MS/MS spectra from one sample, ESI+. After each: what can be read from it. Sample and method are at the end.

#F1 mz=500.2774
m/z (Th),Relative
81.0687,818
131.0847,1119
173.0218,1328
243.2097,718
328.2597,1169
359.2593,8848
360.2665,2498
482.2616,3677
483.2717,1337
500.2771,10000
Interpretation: Level 3: LPE 20:5 | C25H42NO7P | [M+H]+. It comes off at 6.6 min.
Peak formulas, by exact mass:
m/z 500.2771 C25H43NO7P+ precursor
m/z 360.2665 C19H39NO3P+
m/z 243.2097 C18H27+
m/z 173.0218 C3H10O6P+
m/z 131.0847 C10H11+

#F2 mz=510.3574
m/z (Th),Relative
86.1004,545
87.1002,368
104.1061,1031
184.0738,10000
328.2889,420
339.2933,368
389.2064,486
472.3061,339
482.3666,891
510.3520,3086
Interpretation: lysophosphatidylcholine; LPC 17:0; C25H52NO7P; [M+H]+. It comes off at 7.5 min.
Peak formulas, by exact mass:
m/z 510.3520 C25H53NO7P+ precursor
m/z 184.0738 C5H15NO4P+
m/z 104.1061 C5H14NO+

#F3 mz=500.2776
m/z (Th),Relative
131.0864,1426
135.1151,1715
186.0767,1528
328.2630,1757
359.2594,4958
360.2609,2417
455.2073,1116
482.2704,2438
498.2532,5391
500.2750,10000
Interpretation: Fragments are those of a lysophosphatidylethanolamine. Mass fits LPE 20:5, C25H42NO7P, as [M+H]+. It comes off at 6.6 min.
Peak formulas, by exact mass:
m/z 500.2750 C25H43NO7P+ precursor
m/z 328.2630 C22H34NO+
m/z 186.0767 C8H12NO4+
m/z 131.0864 C10H11+

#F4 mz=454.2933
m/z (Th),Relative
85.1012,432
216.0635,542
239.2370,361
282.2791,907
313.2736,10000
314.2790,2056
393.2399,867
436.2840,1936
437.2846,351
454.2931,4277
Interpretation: Level 3: LPE 16:0 | C21H44NO7P | [M+H]+. It comes off at 7.2 min.
Peak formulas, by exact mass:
m/z 454.2931 C21H45NO7P+ precursor
m/z 393.2399 C19H38O6P+
m/z 313.2736 C19H37O3+
m/z 282.2791 C18H36NO+
m/z 216.0635 C5H15NO6P+
m/z 85.1012 C6H13+

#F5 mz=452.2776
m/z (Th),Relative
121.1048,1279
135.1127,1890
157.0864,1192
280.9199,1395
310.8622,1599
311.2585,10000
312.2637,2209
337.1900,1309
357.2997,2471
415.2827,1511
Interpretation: LPE 16:1, C21H42NO7P, [M+H]+; lysophosphatidylethanolamine by its class-specific fragments. It comes off at 6.5 min.
Peak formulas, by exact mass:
m/z 357.2997 C21H41O4+
m/z 311.2585 C19H35O3+
m/z 157.0864 C8H13O3+

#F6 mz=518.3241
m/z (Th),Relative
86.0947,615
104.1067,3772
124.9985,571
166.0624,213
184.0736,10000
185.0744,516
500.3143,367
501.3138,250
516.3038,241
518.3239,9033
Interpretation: Lipid: LPC 18:3 (C26H48NO7P, [M+H]+). The chain is known only by its carbons and double bonds. It comes off at 6.6 min.
Peak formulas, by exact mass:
m/z 518.3239 C26H49NO7P+ precursor
m/z 184.0736 C5H15NO4P+
m/z 104.1067 C5H14NO+

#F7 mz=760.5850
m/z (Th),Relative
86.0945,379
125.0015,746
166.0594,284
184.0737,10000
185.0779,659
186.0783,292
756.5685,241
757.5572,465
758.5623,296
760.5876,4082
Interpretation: Level 3: PC 34:1 | C42H82NO8P | [M+H]+. It comes off at 7.5 min.
Peak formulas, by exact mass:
m/z 760.5876 C42H83NO8P+ precursor
m/z 184.0737 C5H15NO4P+

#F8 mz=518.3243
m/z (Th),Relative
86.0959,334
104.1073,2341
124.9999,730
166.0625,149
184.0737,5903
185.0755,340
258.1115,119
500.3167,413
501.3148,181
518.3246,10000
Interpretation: lysophosphatidylcholine; LPC 18:3; C26H48NO7P; [M+H]+. Double-bond position and branching are not determined. It comes off at 6.7 min.
Peak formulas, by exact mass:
m/z 518.3246 C26H49NO7P+ precursor
m/z 184.0737 C5H15NO4P+
m/z 124.9999 C2H6O4P+
m/z 104.1073 C5H14NO+
m/z 86.0959 C5H12N+

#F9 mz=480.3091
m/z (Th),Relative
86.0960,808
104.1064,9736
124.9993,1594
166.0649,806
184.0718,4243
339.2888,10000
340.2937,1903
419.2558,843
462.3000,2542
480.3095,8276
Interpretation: Ion formula C23H47NO7P+; adduct and structure open. Likely class: Glycerophospholipids. It comes off at 7.5 min.
Peak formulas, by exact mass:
m/z 480.3095 C23H47NO7P+ precursor
m/z 419.2558 C21H40O6P+
m/z 339.2888 C21H39O3+
m/z 166.0649 C12H8N+
m/z 124.9993 C2H6O4P+
m/z 104.1064 C5H14NO+
m/z 86.0960 C5H12N+

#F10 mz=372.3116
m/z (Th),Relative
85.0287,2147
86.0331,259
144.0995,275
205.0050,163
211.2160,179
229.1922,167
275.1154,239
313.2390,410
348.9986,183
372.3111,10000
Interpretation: Ion formula C21H42NO4+; adduct and structure open. Likely class: Fatty Acyls. It comes off at 6.8 min.
Peak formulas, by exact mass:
m/z 372.3111 C21H42NO4+ precursor
m/z 85.0287 C4H5O2+

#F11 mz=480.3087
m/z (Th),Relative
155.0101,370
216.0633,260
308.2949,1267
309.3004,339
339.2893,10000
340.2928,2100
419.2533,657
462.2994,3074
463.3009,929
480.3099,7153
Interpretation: Fragments are those of a lysophosphatidylethanolamine. Mass fits LPE 18:1, C23H46NO7P, as [M+H]+. It comes off at 7.5 min.
Peak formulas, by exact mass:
m/z 480.3099 C23H47NO7P+ precursor
m/z 339.2893 C21H39O3+
m/z 308.2949 C20H38NO+

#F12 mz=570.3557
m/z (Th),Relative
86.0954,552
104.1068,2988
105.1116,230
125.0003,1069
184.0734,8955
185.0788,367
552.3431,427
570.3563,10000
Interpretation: LPC 22:5, C30H52NO7P, [M+H]+; lysophosphatidylcholine by its class-specific fragments. Double-bond position and branching are not determined. It comes off at 7.5 min.
Peak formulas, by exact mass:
m/z 570.3563 C30H53NO7P+ precursor
m/z 552.3431 C30H51NO6P+
m/z 184.0734 C5H15NO4P+
m/z 125.0003 C2H6O4P+
m/z 104.1068 C5H14NO+
m/z 86.0954 C5H12N+

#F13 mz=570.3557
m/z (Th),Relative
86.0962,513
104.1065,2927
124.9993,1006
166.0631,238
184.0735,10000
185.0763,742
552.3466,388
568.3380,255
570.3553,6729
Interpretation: [M+H]+ of LPC 22:5, C30H52NO7P (rule-based lipid annotation). It comes off at 7.3 min.
Peak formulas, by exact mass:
m/z 570.3553 C30H53NO7P+ precursor
m/z 184.0735 C5H15NO4P+
m/z 124.9993 C2H6O4P+
m/z 104.1065 C5H14NO+
m/z 86.0962 C5H12N+

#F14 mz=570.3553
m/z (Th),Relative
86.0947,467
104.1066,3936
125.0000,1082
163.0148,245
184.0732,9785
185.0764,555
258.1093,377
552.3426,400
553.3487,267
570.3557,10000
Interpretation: LPC 22:5, C30H52NO7P, [M+H]+; lysophosphatidylcholine by its class-specific fragments. It comes off at 7.3 min.
Peak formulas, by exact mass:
m/z 570.3557 C30H53NO7P+ precursor
m/z 552.3426 C30H51NO6P+
m/z 184.0732 C5H15NO4P+
m/z 125.0000 C2H6O4P+
m/z 104.1066 C5H14NO+

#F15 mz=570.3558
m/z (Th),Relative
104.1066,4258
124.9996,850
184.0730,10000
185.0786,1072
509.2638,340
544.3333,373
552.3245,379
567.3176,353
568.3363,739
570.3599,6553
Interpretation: Lipid: LPC 22:5 (C30H52NO7P, [M+H]+). It comes off at 7.5 min.
Peak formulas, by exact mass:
m/z 570.3599 C30H53NO7P+ precursor
m/z 184.0730 C5H15NO4P+
m/z 124.9996 C2H6O4P+
m/z 104.1066 C5H14NO+

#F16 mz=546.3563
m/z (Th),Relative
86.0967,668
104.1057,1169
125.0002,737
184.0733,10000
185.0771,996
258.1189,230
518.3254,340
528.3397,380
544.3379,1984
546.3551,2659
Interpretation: Lipid: LPC 20:3 (C28H52NO7P, [M+H]+). It comes off at 7.3 min.
Peak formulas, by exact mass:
m/z 546.3551 C28H53NO7P+ precursor
m/z 184.0733 C5H15NO4P+
m/z 125.0002 C2H6O4P+
m/z 86.0967 C5H12N+

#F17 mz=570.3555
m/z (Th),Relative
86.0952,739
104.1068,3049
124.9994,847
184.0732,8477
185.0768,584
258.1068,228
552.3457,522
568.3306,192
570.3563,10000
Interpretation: [M+H]+ of LPC 22:5, C30H52NO7P (rule-based lipid annotation). It comes off at 7.5 min.
Peak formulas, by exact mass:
m/z 570.3563 C30H53NO7P+ precursor
m/z 552.3457 C30H51NO6P+
m/z 184.0732 C5H15NO4P+
m/z 124.9994 C2H6O4P+
m/z 104.1068 C5H14NO+

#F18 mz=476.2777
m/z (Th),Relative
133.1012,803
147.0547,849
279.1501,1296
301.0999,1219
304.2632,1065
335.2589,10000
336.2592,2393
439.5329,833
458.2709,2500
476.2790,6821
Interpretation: Lipid: LPE 18:3 (C23H42NO7P, [M+H]+). It comes off at 6.6 min.
Peak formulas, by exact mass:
m/z 476.2790 C23H43NO7P+ precursor
m/z 335.2589 C21H35O3+
m/z 304.2632 C20H34NO+
m/z 133.1012 C10H13+

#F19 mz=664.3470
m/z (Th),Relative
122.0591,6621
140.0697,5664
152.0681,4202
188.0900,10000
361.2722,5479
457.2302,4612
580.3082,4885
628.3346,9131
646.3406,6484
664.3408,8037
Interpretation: Unknown. It comes off at 6.8 min.

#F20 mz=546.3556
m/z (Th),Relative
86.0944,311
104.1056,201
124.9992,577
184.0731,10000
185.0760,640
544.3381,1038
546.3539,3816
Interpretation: LPC 20:3, C28H52NO7P, [M+H]+; lysophosphatidylcholine by its class-specific fragments. It comes off at 7.3 min.
Peak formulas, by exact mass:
m/z 546.3539 C28H53NO7P+ precursor
m/z 184.0731 C5H15NO4P+
m/z 124.9992 C2H6O4P+

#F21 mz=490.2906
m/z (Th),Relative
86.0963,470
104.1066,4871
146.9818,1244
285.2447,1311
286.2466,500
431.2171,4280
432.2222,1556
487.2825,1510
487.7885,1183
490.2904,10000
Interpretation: Lipid LPC 14:0 (C22H46NO7P, [M+Na]+); chains and positions are not fixed. It comes off at 6.4 min.
Peak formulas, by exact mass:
m/z 490.2904 C22H46NNaO7P+ precursor
m/z 431.2171 C19H37NaO7P+
m/z 285.2447 C20H31N+•
m/z 146.9818 C2H5NaO4P+
m/z 104.1066 C5H14NO+
m/z 86.0963 C5H12N+

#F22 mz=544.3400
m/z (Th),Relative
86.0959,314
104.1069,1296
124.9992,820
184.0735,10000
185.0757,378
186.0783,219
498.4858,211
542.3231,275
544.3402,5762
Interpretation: [M+H]+ of LPC 20:4, C28H50NO7P (rule-based lipid annotation). It comes off at 7.0 min.
Peak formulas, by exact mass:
m/z 544.3402 C28H51NO7P+ precursor
m/z 184.0735 C5H15NO4P+
m/z 124.9992 C2H6O4P+
m/z 104.1069 C5H14NO+

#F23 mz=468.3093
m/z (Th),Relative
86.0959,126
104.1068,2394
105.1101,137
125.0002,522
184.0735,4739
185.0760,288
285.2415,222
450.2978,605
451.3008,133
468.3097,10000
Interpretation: lysophosphatidylcholine; LPC 14:0; C22H46NO7P; [M+H]+. It comes off at 6.5 min.
Peak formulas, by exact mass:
m/z 468.3097 C22H47NO7P+ precursor
m/z 450.2978 C22H45NO6P+
m/z 285.2415 C17H33O3+
m/z 184.0735 C5H15NO4P+
m/z 125.0002 C2H6O4P+
m/z 104.1068 C5H14NO+

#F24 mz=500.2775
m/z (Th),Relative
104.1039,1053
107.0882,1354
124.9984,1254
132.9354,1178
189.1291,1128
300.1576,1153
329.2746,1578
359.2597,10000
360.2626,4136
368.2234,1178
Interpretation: [M+H]+ of LPE 20:5, C25H42NO7P (rule-based lipid annotation). It comes off at 6.5 min.
Peak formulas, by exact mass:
m/z 300.1576 C11H27NO6P+

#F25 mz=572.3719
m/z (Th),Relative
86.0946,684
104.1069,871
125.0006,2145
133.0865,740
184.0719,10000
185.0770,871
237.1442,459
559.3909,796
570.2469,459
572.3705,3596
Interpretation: Ion formula C30H55NO7P+; adduct and structure open. Likely class: Glycerophospholipids. It comes off at 7.6 min.
Peak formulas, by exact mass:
m/z 572.3705 C30H55NO7P+ precursor
m/z 184.0719 C9H12O4+•
m/z 125.0006 C2H6O4P+
m/z 104.1069 C5H14NO+

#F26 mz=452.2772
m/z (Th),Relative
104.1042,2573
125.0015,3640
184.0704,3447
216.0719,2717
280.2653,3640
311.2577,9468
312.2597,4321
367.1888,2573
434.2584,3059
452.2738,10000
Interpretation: Precursor ion composition C21H43NO7P+; no structure assigned. It comes off at 6.7 min.
Peak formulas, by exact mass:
m/z 452.2738 C21H43NO7P+ precursor
m/z 367.1888 C16H32O7P+
m/z 311.2577 C19H35O3+

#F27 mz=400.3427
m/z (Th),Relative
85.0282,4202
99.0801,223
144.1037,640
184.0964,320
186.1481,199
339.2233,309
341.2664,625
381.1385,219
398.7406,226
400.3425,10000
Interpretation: Ion formula C23H46NO4+; adduct and structure open. Likely class: Fatty Acyls. It comes off at 7.6 min.
Peak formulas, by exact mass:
m/z 400.3425 C23H46NO4+ precursor
m/z 186.1481 C10H20NO2+
m/z 184.0964 C9H14NO3+
m/z 99.0801 C6H11O+
m/z 85.0282 C4H5O2+

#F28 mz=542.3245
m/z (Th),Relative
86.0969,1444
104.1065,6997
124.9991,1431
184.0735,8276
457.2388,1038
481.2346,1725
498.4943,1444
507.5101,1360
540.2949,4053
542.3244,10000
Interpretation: [M+H]+ of LPC 20:5, C28H48NO7P (rule-based lipid annotation). It comes off at 6.7 min.
Peak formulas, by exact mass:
m/z 542.3244 C28H49NO7P+ precursor
m/z 184.0735 C5H15NO4P+
m/z 124.9991 C2H6O4P+
m/z 104.1065 C5H14NO+
m/z 86.0969 C5H12N+

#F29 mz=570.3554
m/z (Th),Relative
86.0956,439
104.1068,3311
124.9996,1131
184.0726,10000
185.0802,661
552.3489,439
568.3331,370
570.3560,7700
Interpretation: Fragments are those of a lysophosphatidylcholine. Mass fits LPC 22:5, C30H52NO7P, as [M+H]+. It comes off at 7.5 min.
Peak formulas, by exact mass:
m/z 570.3560 C30H53NO7P+ precursor
m/z 185.0802 C9H13O4+
m/z 184.0726 C5H15NO4P+
m/z 124.9996 C2H6O4P+
m/z 104.1068 C5H14NO+
m/z 86.0956 C5H12N+

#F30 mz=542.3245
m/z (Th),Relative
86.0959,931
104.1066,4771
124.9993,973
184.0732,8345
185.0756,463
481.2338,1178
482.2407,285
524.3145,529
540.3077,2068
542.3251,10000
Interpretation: Fragments are those of a lysophosphatidylcholine. Mass fits LPC 20:5, C28H48NO7P, as [M+H]+. It comes off at 6.7 min.
Peak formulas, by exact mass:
m/z 542.3251 C28H49NO7P+ precursor
m/z 524.3145 C28H47NO6P+
m/z 184.0732 C5H15NO4P+
m/z 124.9993 C2H6O4P+
m/z 104.1066 C5H14NO+
m/z 86.0959 C5H12N+

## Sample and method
Source: Homo sapiens
Mass spectrometer: maXis 4G
Preparation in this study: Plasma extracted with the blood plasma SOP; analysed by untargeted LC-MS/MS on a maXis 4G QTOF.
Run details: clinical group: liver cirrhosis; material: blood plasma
Data set: Nobel twin study blood plasma
Keywords: blood, serum, twins, NAFLD, Cirrhosis
